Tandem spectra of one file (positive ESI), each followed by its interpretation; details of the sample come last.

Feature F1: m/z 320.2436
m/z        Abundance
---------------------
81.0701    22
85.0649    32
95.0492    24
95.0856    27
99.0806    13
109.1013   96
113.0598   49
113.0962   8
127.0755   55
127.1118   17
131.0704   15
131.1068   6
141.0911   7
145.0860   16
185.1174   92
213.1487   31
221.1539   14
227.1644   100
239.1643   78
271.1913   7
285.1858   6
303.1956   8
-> The ion is C16H34NO5+. This ion alone may not settle the call. Retention 583 s.
Annotated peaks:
- 81.0701: C6H9+
- 85.0649: C5H9O+
- 95.0492: C6H7O+
- 95.0856: C7H11+
- 99.0806: C6H11O+
- 109.1013: C8H13+
- 113.0598: C6H9O2+
- 113.0962: C7H13O+
- 127.0755: C7H11O2+
- 127.1118: C8H15O+
- 131.0704: C6H11O3+
- 131.1068: C7H15O2+
- 141.0911: C8H13O2+
- 145.0860: C7H13O3+
- 221.1539: C14H21O2+ loss of C2H13NO3
- 227.1644: C13H23O3+ loss of C3H11NO2
- 239.1643: C14H23O3+ loss of C2H11NO2
- 271.1913: C15H27O4+ loss of CH7NO

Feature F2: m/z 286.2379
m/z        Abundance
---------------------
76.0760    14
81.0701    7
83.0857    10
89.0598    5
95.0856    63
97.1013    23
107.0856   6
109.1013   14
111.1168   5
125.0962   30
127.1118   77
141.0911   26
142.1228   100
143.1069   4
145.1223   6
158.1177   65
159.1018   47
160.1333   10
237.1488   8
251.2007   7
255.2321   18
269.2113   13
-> The ion is C16H32NO3+. Retention 584 s.
Annotated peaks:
- 81.0701: C6H9+
- 83.0857: C6H11+
- 95.0856: C7H11+
- 97.1013: C7H13+
- 107.0856: C8H11+
- 109.1013: C8H13+
- 111.1168: C8H15+
- 125.0962: C8H13O+
- 127.1118: C8H15O+
- 141.0911: C8H13O2+
- 143.1069: C8H15O2+
- 145.1223: C8H17O2+
- 158.1177: C8H16NO2+
- 159.1018: C8H15O3+
- 160.1333: C8H18NO2+
- 251.2007: C16H27O2+ loss of H2O + NH3
- 269.2113: C16H29O3+ loss of NH3

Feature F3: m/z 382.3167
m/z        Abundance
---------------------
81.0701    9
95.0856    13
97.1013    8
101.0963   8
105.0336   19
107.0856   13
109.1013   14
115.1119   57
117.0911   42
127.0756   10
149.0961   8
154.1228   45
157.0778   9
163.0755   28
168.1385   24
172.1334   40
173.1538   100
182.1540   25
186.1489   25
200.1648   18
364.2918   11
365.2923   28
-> The ion is C19H44NO6+. Likely class: Organooxygen compounds. Retention 588 s.
Annotated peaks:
- 81.0701: C6H9+
- 95.0856: C7H11+
- 97.1013: C7H13+
- 101.0963: C6H13O+
- 105.0336: C7H5O+
- 107.0856: C8H11+
- 109.1013: C8H13+
- 115.1119: C7H15O+
- 117.0911: C6H13O2+
- 127.0756: C7H11O2+
- 149.0961: C10H13O+
- 154.1228: C9H16NO+
- 168.1385: C10H18NO+
- 172.1334: C9H18NO2+
- 173.1538: C10H21O2+
- 182.1540: C11H20NO+
- 186.1489: C10H20NO2+
- 200.1648: C11H22NO2+

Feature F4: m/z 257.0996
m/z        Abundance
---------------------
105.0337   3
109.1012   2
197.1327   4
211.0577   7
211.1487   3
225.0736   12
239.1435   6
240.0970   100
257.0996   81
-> Ion C16H17OS+, likely [M+H]+ of C16H16OS; structure open. Retention 588 s.
Chance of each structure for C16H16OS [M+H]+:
- 3-ethyl-8-methyl-6H-benzo[c]thiochromene 5-oxide, CCc1ccc2c(c1)S(=O)Cc1cc(C)ccc1-2, p=0.04
- 2,9,9-trimethylthioxanthene 10-oxide, Cc1ccc2c(c1)C(C)(C)c1ccccc1S2=O, p=0.03
- CCc1ccc2c(c1)S(=O)c1cc(CC)ccc1-2 (in silico), p=0.03
- not listed, p=0.90
Annotated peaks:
- 211.0577: C14H11S+ loss of C2H6O
- 225.0736: C15H13S+ loss of CH4O
- 240.0970: C16H16S+•
- 257.0996: C16H17OS+ precursor

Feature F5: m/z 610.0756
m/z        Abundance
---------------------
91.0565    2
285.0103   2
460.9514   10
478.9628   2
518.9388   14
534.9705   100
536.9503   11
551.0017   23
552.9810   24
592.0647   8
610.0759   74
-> Unknown. Retention 589 s.

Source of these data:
Source given for the study: environmental samples
MS platform: Q Exactive
Study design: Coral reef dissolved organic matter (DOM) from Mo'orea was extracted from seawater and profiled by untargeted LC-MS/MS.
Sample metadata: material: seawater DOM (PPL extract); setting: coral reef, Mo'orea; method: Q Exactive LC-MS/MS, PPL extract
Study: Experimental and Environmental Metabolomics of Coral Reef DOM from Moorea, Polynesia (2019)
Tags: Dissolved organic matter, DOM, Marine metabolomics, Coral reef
